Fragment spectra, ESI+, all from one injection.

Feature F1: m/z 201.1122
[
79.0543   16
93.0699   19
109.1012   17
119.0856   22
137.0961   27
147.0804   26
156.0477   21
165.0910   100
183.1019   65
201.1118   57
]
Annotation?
Ion formula C10H17O4+; adduct and structure open. tR 1.8 min.
Assigned peaks: 201.1118 = C10H17O4+ precursor | 183.1019 = C10H15O3+ (H2O lost) | 165.0910 = C10H13O2+ (2 H2O lost) | 147.0804 = C10H11O+ (3 H2O lost) | 137.0961 = C9H13O+ (CH2O2 + H2O lost) | 119.0856 = C9H11+ (CH6O4 lost) | 109.1012 = C8H13+ (C2H4O4 lost) | 93.0699 = C7H9+ | 79.0543 = C6H7+

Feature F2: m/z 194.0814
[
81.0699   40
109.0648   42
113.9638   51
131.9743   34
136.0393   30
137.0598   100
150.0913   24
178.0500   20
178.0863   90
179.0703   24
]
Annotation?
Ion formula C10H12NO3+; adduct and structure open. tR 1.8 min.
Assigned peaks: 178.0500 = C9H8NO3+ (CH4 lost) | 150.0913 = C9H12NO+ (CO2 lost) | 137.0598 = C8H9O2+ (C2H3NO lost) | 136.0393 = C7H6NO2+ (C3H6O lost) | 109.0648 = C7H9O+ (C3H3NO2 lost) | 81.0699 = C6H9+

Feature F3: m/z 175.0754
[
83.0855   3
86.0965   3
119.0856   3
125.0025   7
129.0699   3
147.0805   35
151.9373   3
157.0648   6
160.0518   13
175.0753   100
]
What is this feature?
Ion formula C11H11O2+; adduct and structure open. tR 1.9 min.
Assigned peaks: 175.0753 = C11H11O2+ precursor | 160.0518 = C10H8O2+• | 157.0648 = C11H9O+ (H2O lost) | 147.0805 = C10H11O+ (CO lost) | 129.0699 = C10H9+ (CH2O2 lost) | 119.0856 = C9H11+ (C2O2 lost)

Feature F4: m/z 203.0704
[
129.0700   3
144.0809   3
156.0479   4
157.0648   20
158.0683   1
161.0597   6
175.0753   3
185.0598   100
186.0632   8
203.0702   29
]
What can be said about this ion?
Ion formula C12H11O3+; adduct and structure open. tR 1.9 min.
Assigned peaks: 203.0702 = C12H11O3+ precursor | 185.0598 = C12H9O2+ (H2O lost) | 161.0597 = C10H9O2+ (C2H2O lost) | 157.0648 = C11H9O+ (CH2O2 lost)

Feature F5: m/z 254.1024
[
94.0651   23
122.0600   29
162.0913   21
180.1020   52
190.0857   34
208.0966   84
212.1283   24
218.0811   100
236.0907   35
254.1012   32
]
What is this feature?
Ion formula C12H16NO5+; adduct and structure open. tR 2.0 min.
Assigned peaks: 254.1012 = C12H16NO5+ precursor | 218.0811 = C12H12NO3+ (2 H2O lost) | 208.0966 = C11H14NO3+ (CH2O2 lost) | 190.0857 = C11H12NO2+ (CH2O2 + H2O lost) | 180.1020 = C10H14NO2+ (C2H2O3 lost) | 162.0913 = C10H12NO+ (C2H4O4 lost) | 122.0600 = C7H8NO+ | 94.0651 = C6H8N+

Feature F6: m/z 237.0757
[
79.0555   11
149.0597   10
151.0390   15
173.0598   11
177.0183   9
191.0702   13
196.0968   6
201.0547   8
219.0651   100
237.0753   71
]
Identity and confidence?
Ion formula C12H13O5+; adduct and structure open. tR 2.0 min.
Assigned peaks: 237.0753 = C12H13O5+ precursor | 219.0651 = C12H11O4+ (H2O lost) | 201.0547 = C12H9O3+ (2 H2O lost) | 191.0702 = C11H11O3+ (CH2O2 lost) | 177.0183 = C9H5O4+ (C3H8O lost) | 173.0598 = C11H9O2+ (CH2O2 + H2O lost) | 151.0390 = C8H7O3+ (C4H6O2 lost) | 149.0597 = C9H9O2+ (C3H4O3 lost)

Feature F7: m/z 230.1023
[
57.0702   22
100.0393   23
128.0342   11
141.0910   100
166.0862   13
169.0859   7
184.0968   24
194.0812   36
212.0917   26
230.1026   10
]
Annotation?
Ion C10H16NO5+, likely [M+H]+ of C10H15NO5; structure open. tR 2.0 min.
Assigned peaks: 230.1026 = C10H16NO5+ precursor | 212.0917 = C10H14NO4+ (H2O lost) | 194.0812 = C10H12NO3+ (2 H2O lost) | 184.0968 = C9H14NO3+ (CH2O2 lost) | 169.0859 = C9H13O3+ (CH3NO2 lost) | 166.0862 = C9H12NO2+ (CH2O2 + H2O lost) | 141.0910 = C8H13O2+ (C2H3NO3 lost) | 128.0342 = C5H6NO3+ | 100.0393 = C4H6NO2+ | 57.0702 = C4H9+

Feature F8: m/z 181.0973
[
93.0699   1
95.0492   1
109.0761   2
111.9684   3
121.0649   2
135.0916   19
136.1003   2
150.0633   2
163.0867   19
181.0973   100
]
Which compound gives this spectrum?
Ion formula C9H13N2O2+; adduct and structure open. tR 2.0 min.
Assigned peaks: 181.0973 = C9H13N2O2+ precursor | 163.0867 = C9H11N2O+ (H2O lost) | 135.0916 = C8H11N2+ (CH2O2 lost) | 121.0649 = C8H9O+ (CH4N2O lost) | 109.0761 = C6H9N2+ (C3H4O2 lost) | 95.0492 = C6H7O+ (C3H6N2O lost) | 93.0699 = C7H9+ (C2H4N2O2 lost)

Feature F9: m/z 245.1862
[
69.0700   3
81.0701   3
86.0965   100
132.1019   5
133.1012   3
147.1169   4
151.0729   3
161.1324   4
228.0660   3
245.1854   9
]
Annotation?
Ion C12H25N2O3+, likely [M+H]+ of C12H24N2O3; structure open. Class: Carboxylic acids and derivatives. tR 2.0 min.
Possible structures for C12H24N2O3 [M+H]+ (probability): 6% Isoleucylisoleucine, CCC(C)C(N)C(=O)NC(C(=O)O)C(C)CC | 5% Leucylleucine, CC(C)CC(N)C(=O)NC(CC(C)C)C(=O)O | 5% H-Leu-Ile-OH, CCC(C)C(NC(=O)C(N)CC(C)C)C(=O)O | 4% H-Ile-Leu-OH, CCC(C)C(N)C(=O)NC(CC(C)C)C(=O)O | 80% other
Assigned peaks: 245.1854 = C12H25N2O3+ precursor | 132.1019 = C6H14NO2+ | 86.0965 = C5H12N+

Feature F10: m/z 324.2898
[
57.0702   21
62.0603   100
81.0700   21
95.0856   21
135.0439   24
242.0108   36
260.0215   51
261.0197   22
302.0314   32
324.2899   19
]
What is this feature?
NAE 18:2, C20H37NO2, [M+H]+; N-acylethanolamine by its class-specific fragments. tR 2.1 min.
Assigned peaks: 324.2899 = C20H38NO2+ precursor | 95.0856 = C7H11+ | 81.0700 = C6H9+ | 62.0603 = C2H8NO+ | 57.0702 = C4H9+

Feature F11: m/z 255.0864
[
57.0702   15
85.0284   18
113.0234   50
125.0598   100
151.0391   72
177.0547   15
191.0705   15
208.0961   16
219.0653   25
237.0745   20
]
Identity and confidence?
Ion C12H15O6+, likely [M+H]+ of C12H14O6; structure open. tR 2.2 min.
Assigned peaks: 219.0653 = C12H11O4+ (2 H2O lost) | 191.0705 = C11H11O3+ (CH2O2 + H2O lost) | 177.0547 = C10H9O3+ (C2H6O3 lost) | 151.0391 = C8H7O3+ | 125.0598 = C7H9O2+ | 113.0234 = C5H5O3+ | 85.0284 = C4H5O2+ | 57.0702 = C4H9+

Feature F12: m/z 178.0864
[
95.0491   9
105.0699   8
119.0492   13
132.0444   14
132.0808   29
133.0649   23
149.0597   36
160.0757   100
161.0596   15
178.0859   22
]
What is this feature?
Ion formula C10H12NO2+; adduct and structure open. tR 2.2 min.
Possible structures for C10H11NO2 [M+H]+ (probability): 11% 5-Hydroxytryptophol, OCCc1c[nH]c2ccc(O)cc12 | 4% 2-(1H-indol-3-yl)ethane-1,1-diol, OC(O)Cc1c[nH]c2ccccc12 | 85% other
Assigned peaks: 178.0859 = C10H12NO2+ precursor | 161.0596 = C10H9O2+ (NH3 lost) | 160.0757 = C10H10NO+ (H2O lost) | 149.0597 = C9H9O2+ (CH3N lost) | 133.0649 = C9H9O+ (CH3NO lost) | 132.0808 = C9H10N+ (CH2O2 lost) | 132.0444 = C8H6NO+ (C2H6O lost) | 119.0492 = C8H7O+ (C2H5NO lost) | 105.0699 = C8H9+ (C2H3NO2 lost) | 95.0491 = C6H7O+ (C4H5NO lost)

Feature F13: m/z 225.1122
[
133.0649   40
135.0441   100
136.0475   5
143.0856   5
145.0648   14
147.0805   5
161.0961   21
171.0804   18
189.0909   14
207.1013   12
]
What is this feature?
Ion formula C12H17O4+; adduct and structure open. tR 2.2 min.
Assigned peaks: 207.1013 = C12H15O3+ (H2O lost) | 189.0909 = C12H13O2+ (2 H2O lost) | 171.0804 = C12H11O+ (3 H2O lost) | 161.0961 = C11H13O+ (CH2O2 + H2O lost) | 147.0805 = C10H11O+ (C2H6O3 lost) | 145.0648 = C10H9O+ (C2H8O3 lost) | 143.0856 = C11H11+ (CH6O4 lost) | 135.0441 = C8H7O2+ (C4H10O2 lost) | 133.0649 = C9H9O+ (C3H8O3 lost)

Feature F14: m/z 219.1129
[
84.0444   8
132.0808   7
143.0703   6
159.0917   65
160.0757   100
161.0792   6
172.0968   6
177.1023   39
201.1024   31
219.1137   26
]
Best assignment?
Ion C12H15N2O2+, likely [M+H]+ of C12H14N2O2; structure open. tR 2.2 min.
Possible structures for C12H14N2O2 [M+H]+ (probability): 11% N-Acetylserotonin, CC(=O)NCCc1c[nH]c2ccc(O)cc12 | 3% 3a-acetoxyl-1,2,3,3a,8,8a-hexahydropyrrolo-[2,3-b]indol, CC(=O)OC12CCNC1Nc1ccccc12 | 86% other
Assigned peaks: 219.1137 = C12H15N2O2+ precursor | 201.1024 = C12H13N2O+ (H2O lost) | 177.1023 = C10H13N2O+ (C2H2O lost) | 160.0757 = C10H10NO+ (C2H5NO lost) | 159.0917 = C10H11N2+ (C2H4O2 lost) | 132.0808 = C9H10N+ (C3H5NO2 lost) | 84.0444 = C4H6NO+

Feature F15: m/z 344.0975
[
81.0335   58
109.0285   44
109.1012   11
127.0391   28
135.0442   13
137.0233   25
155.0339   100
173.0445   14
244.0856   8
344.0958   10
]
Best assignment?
Ion formula C14H18NO9+; adduct and structure open. tR 2.2 min.
Assigned peaks: 344.0958 = C14H18NO9+ precursor | 173.0445 = C7H9O5+ | 155.0339 = C7H7O4+ | 137.0233 = C7H5O3+ | 135.0442 = C8H7O2+ | 127.0391 = C6H7O3+ | 109.1012 = C8H13+ | 109.0285 = C6H5O2+ | 81.0335 = C5H5O+

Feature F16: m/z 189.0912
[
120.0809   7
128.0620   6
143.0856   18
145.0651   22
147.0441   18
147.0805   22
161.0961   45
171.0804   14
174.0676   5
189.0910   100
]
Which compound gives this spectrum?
The ion is best explained as C12H13O2+. tR 2.2 min.
Assigned peaks: 189.0910 = C12H13O2+ precursor | 174.0676 = C11H10O2+• | 171.0804 = C12H11O+ (H2O lost) | 161.0961 = C11H13O+ (CO lost) | 147.0805 = C10H11O+ (C2H2O lost) | 147.0441 = C9H7O2+ (C3H6 lost) | 145.0651 = C10H9O+ (C2H4O lost) | 143.0856 = C11H11+ (CH2O2 lost) | 128.0620 = C10H8+•

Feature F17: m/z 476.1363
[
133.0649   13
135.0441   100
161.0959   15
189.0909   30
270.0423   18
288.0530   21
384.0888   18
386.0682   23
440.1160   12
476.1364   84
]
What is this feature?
Unassigned. tR 2.3 min.

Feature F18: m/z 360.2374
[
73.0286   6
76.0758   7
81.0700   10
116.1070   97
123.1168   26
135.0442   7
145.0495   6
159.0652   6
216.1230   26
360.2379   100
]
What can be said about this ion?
Ion C18H34NO6+, likely [M+H]+ of C18H33NO6; structure open. tR 2.3 min.
Assigned peaks: 360.2379 = C18H34NO6+ precursor | 216.1230 = C10H18NO4+ | 159.0652 = C7H11O4+ | 145.0495 = C6H9O4+ | 135.0442 = C8H7O2+ | 123.1168 = C9H15+ | 116.1070 = C6H14NO+ | 81.0700 = C6H9+ | 76.0758 = C3H10NO+ | 73.0286 = C3H5O2+

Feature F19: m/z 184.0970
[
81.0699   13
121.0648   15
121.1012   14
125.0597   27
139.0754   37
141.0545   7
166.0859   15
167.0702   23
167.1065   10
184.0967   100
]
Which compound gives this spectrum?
Ion C9H14NO3+, likely [M+H]+ of C9H13NO3; structure open. tR 2.3 min.
Possible structures for C9H13NO3 [M+H]+ (probability): 20% 3-Aipta, CC(=O)C1=C(O)C(C(C)C)NC1=O | 80% other
Assigned peaks: 184.0967 = C9H14NO3+ precursor | 167.0702 = C9H11O3+ (NH3 lost) | 166.0859 = C9H12NO2+ (H2O lost) | 141.0545 = C7H9O3+ (C2H5N lost) | 139.0754 = C8H11O2+ (CH3NO lost) | 125.0597 = C7H9O2+ (C2H5NO lost) | 121.0648 = C8H9O+ (CH5NO2 lost) | 81.0699 = C6H9+

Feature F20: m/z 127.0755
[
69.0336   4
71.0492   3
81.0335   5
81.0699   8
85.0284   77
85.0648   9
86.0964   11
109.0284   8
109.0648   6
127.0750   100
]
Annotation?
Level 4: C7H11O2+. tR 2.4 min.
Assigned peaks: 127.0750 = C7H11O2+ precursor | 109.0648 = C7H9O+ (H2O lost) | 85.0648 = C5H9O+ (C2H2O lost) | 85.0284 = C4H5O2+ (C3H6 lost) | 81.0699 = C6H9+ (CH2O2 lost) | 81.0335 = C5H5O+ (C2H6O lost) | 71.0492 = C4H7O+ (C3H4O lost) | 69.0336 = C4H5O+ (C3H6O lost)

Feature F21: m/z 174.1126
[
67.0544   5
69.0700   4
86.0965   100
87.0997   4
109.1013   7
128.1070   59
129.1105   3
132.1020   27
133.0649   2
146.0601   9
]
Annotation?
C8H15NO3, seen as [M+H]+. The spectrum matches N-acetyl-l-leucine, C(C)(=O)NC(CC(C)C)C(=O)O (MSI level 2). Could also be N-Acetyl-D-allo-isoleucine (CCC(C)C(N=C(C)O)C(=O)O). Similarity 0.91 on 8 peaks. tR 2.4 min.
Assigned peaks: 132.1020 = C6H14NO2+ (C2H2O lost) | 128.1070 = C7H14NO+ (CH2O2 lost) | 86.0965 = C5H12N+ (C3H4O3 lost)

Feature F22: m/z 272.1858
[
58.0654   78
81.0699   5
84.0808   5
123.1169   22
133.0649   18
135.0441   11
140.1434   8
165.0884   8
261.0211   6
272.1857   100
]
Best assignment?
Ion C14H26NO4+, likely [M+H]+ of C14H25NO4; structure open. tR 2.4 min.
Possible structures for C14H25NO4 [M+H]+ (probability): 11% COC(=O)CCC(=O)OC1CC(C)(C)NC(C)(C)C1 | 11% CC1(C)CC(OC(=O)CCCC(=O)O)CC(C)(C)N1 | 78% other
Assigned peaks: 272.1857 = C14H26NO4+ precursor | 140.1434 = C9H18N+ | 135.0441 = C8H7O2+ | 133.0649 = C9H9O+ | 123.1169 = C9H15+ | 84.0808 = C5H10N+ | 81.0699 = C6H9+ | 58.0654 = C3H8N+

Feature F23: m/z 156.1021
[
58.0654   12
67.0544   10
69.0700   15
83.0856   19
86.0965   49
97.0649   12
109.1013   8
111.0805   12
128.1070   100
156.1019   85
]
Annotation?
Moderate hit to Bemegride, CCC1(C)CC(=O)NC(=O)C1; C8H13NO2 as [M+H]+. The formula is firmer than the structure. tR 2.4 min.
Assigned peaks: 156.1019 = C8H14NO2+ precursor | 128.1070 = C7H14NO+ (CO lost) | 111.0805 = C7H11O+ (CH3NO lost) | 97.0649 = C6H9O+ (C2H5NO lost) | 86.0965 = C5H12N+ (C3H2O2 lost) | 83.0856 = C6H11+ (C2H3NO2 lost) | 69.0700 = C5H9+ (C3H5NO2 lost) | 67.0544 = C5H7+ (C3H7NO2 lost)

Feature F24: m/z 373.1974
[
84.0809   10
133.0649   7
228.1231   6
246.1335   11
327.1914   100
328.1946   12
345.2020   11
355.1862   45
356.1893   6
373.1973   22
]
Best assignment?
Ion C17H29N2O7+, likely [M+H]+ of C17H28N2O7; structure open. tR 2.4 min.
Assigned peaks: 373.1973 = C17H29N2O7+ precursor | 355.1862 = C17H27N2O6+ (H2O lost) | 345.2020 = C16H29N2O6+ (CO lost) | 327.1914 = C16H27N2O5+ (CH2O2 lost) | 246.1335 = C11H20NO5+ | 228.1231 = C11H18NO4+ | 133.0649 = C9H9O+ | 84.0809 = C5H10N+

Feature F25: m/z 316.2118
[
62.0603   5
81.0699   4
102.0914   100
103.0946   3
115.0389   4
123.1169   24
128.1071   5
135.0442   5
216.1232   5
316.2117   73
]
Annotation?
Ion C16H30NO5+, likely [M+H]+ of C16H29NO5; structure open. tR 2.4 min.
Possible structures for C16H29NO5 [M+H]+ (probability): 11% COC(=O)CCC(=O)OCCN1C(C)(C)CC(O)CC1(C)C | 3% CC1(C)CC(OC(=O)CCCC(=O)O)CC(C)(C)N1CCO (in silico) | 3% COC(=O)CCC(=O)OC1CC(C)(C)N(CCO)C(C)(C)C1 (in silico) | 83% other
Assigned peaks: 316.2117 = C16H30NO5+ precursor | 216.1232 = C10H18NO4+ | 135.0442 = C8H7O2+ | 128.1071 = C7H14NO+ | 123.1169 = C9H15+ | 102.0914 = C5H12NO+ | 81.0699 = C6H9+ | 62.0603 = C2H8NO+

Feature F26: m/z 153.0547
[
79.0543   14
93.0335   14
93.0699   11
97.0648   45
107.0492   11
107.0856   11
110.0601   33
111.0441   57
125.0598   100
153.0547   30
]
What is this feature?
Ion formula C8H9O3+; adduct and structure open. tR 2.4 min.
Assigned peaks: 153.0547 = C8H9O3+ precursor | 125.0598 = C7H9O2+ (CO lost) | 111.0441 = C6H7O2+ (C2H2O lost) | 107.0492 = C7H7O+ (CH2O2 lost) | 97.0648 = C6H9O+ (C2O2 lost) | 93.0335 = C6H5O+ (C2H4O2 lost) | 79.0543 = C6H7+ (C2H2O3 lost)

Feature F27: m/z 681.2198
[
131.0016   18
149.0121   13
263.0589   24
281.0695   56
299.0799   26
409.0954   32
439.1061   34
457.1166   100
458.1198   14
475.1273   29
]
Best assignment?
No annotation. tR 2.4 min.

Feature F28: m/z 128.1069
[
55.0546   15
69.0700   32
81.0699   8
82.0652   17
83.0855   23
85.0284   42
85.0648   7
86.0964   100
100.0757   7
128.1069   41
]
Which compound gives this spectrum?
Ion formula C7H14NO+; adduct and structure open. Possibly formed in the source. tR 2.5 min.
Assigned peaks: 128.1069 = C7H14NO+ precursor | 100.0757 = C5H10NO+ (C2H4 lost) | 86.0964 = C5H12N+ (C2H2O lost) | 85.0648 = C5H9O+ (C2H5N lost) | 83.0855 = C6H11+ (CH3NO lost) | 82.0652 = C5H8N+ (C2H6O lost) | 81.0699 = C6H9+ (CH5NO lost) | 69.0700 = C5H9+ (C2H5NO lost) | 55.0546 = C4H7+ (C3H7NO lost)

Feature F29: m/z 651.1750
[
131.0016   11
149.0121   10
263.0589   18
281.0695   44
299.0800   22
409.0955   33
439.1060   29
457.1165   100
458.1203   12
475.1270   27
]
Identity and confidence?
Unassigned. tR 2.5 min.

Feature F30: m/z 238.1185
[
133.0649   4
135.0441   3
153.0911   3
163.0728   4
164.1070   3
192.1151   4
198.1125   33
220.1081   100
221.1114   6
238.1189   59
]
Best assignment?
Ion formula probably C11H16N3O3+. tR 2.5 min.
Assigned peaks: 238.1189 = C11H16N3O3+ precursor | 220.1081 = C11H14N3O2+ (H2O lost) | 198.1125 = C10H16NO3+ (CN2 lost)

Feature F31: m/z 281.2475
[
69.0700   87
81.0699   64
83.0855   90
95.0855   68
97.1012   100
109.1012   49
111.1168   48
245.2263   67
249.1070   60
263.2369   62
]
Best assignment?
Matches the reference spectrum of FA 18:2: C18H32O2, ion [M+H]+. tR 2.5 min.
Assigned peaks: 263.2369 = C18H31O+ (H2O lost) | 245.2263 = C18H29+ (2 H2O lost) | 111.1168 = C8H15+ | 109.1012 = C8H13+ | 97.1012 = C7H13+ | 95.0855 = C7H11+ | 83.0855 = C6H11+ | 81.0699 = C6H9+ | 69.0700 = C5H9+

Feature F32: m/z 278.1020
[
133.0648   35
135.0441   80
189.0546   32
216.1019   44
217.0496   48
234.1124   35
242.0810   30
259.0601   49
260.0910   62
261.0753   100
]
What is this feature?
Ion formula C14H16NO5+; adduct and structure open. tR 2.5 min.
Assigned peaks: 261.0753 = C14H13O5+ (NH3 lost) | 260.0910 = C14H14NO4+ (H2O lost) | 242.0810 = C14H12NO3+ (2 H2O lost) | 234.1124 = C13H16NO3+ (CO2 lost) | 217.0496 = C12H9O4+ (C2H7NO lost) | 216.1019 = C13H14NO2+ (CH2O3 lost) | 189.0546 = C11H9O3+ (C3H7NO2 lost) | 135.0441 = C8H7O2+ | 133.0648 = C9H9O+

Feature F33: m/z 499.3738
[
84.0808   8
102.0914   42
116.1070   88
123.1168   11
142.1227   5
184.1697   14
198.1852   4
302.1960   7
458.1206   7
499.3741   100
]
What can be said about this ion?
Ion C27H51N2O6+, likely [M+H]+ of C27H50N2O6; structure open. tR 2.5 min.
Assigned peaks: 499.3741 = C27H51N2O6+ precursor | 302.1960 = C15H28NO5+ | 198.1852 = C12H24NO+ | 184.1697 = C11H22NO+ | 142.1227 = C8H16NO+ | 123.1168 = C9H15+ | 116.1070 = C6H14NO+ | 102.0914 = C5H12NO+ | 84.0808 = C5H10N+

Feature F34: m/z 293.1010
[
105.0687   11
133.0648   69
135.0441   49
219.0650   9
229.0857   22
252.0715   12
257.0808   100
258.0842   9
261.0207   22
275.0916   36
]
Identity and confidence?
Ion C15H17O6+, likely [M+H]+ of C15H16O6; structure open. tR 2.5 min.
Possible structures for C15H16O6 [M+H]+ (probability): 48% Altenuene, COc1cc(O)c2c(c1)C1=CC(O)C(O)CC1(C)OC2=O | 52% other
Assigned peaks: 275.0916 = C15H15O5+ (H2O lost) | 257.0808 = C15H13O4+ (2 H2O lost) | 229.0857 = C14H13O3+ (CH2O2 + H2O lost) | 219.0650 = C12H11O4+ (C3H6O2 lost) | 135.0441 = C8H7O2+ | 133.0648 = C9H9O+

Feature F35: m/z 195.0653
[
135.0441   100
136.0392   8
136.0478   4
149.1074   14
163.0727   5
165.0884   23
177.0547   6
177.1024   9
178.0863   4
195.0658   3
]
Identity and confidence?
Ion C10H11O4+, likely [M+H]+ of C10H10O4; structure open. tR 2.5 min.
Possible structures for C10H10O4 [M+H]+ (probability): 43% Piperonyl acetate, CC(=O)OCc1ccc2c(c1)OCO2 | 3% 3-deoxoisoochracinic acid, O=C(O)CC1OCc2c(O)cccc21 | 3% 3-(1,3-benzodioxol-5-yl)propanoic acid, O=C(O)CCc1ccc2c(c1)OCO2 | 51% other
Assigned peaks: 195.0658 = C10H11O4+ precursor | 177.0547 = C10H9O3+ (H2O lost) | 135.0441 = C8H7O2+ (C2H4O2 lost)

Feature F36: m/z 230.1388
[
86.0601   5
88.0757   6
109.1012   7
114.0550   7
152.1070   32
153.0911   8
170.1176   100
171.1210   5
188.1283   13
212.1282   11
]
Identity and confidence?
Ion formula C11H20NO4+; adduct and structure open. tR 2.5 min.
Assigned peaks: 212.1282 = C11H18NO3+ (H2O lost) | 188.1283 = C9H18NO3+ (C2H2O lost) | 170.1176 = C9H16NO2+ (C2H4O2 lost) | 153.0911 = C9H13O2+ (C2H7NO2 lost) | 152.1070 = C9H14NO+ (C2H6O3 lost) | 114.0550 = C5H8NO2+ | 109.1012 = C8H13+ | 88.0757 = C4H10NO+ | 86.0601 = C4H8NO+

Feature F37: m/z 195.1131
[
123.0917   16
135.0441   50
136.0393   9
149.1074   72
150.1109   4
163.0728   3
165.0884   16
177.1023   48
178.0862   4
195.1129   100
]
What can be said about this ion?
Ion formula C10H15N2O2+; adduct and structure open. tR 2.5 min.
Assigned peaks: 195.1129 = C10H15N2O2+ precursor | 178.0862 = C10H12NO2+ (NH3 lost) | 177.1023 = C10H13N2O+ (H2O lost) | 149.1074 = C9H13N2+ (CH2O2 lost) | 136.0393 = C7H6NO2+ (C3H9N lost) | 135.0441 = C8H7O2+ (C2H8N2 lost) | 123.0917 = C7H11N2+ (C3H4O2 lost)

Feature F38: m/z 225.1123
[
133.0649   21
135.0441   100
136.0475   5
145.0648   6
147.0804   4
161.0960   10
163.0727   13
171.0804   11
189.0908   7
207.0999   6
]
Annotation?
Ion formula C12H17O4+; adduct and structure open. tR 2.5 min.
Assigned peaks: 189.0908 = C12H13O2+ (2 H2O lost) | 171.0804 = C12H11O+ (3 H2O lost) | 161.0960 = C11H13O+ (CH2O2 + H2O lost) | 145.0648 = C10H9O+ (C2H8O3 lost) | 135.0441 = C8H7O2+ (C4H10O2 lost) | 133.0649 = C9H9O+ (C3H8O3 lost)

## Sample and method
Source: Alternaria
Instrument: Q Exactive
Study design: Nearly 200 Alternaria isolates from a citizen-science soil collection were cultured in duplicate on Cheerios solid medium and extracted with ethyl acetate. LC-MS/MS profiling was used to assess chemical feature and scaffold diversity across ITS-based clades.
Material: fungal culture extract
Extract: ethyl acetate
Time: 3 weeks
Method: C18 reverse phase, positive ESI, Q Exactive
Title: Chemical and Genetic Fungal Diversity
Keywords: LCMS, ALTERNARIA
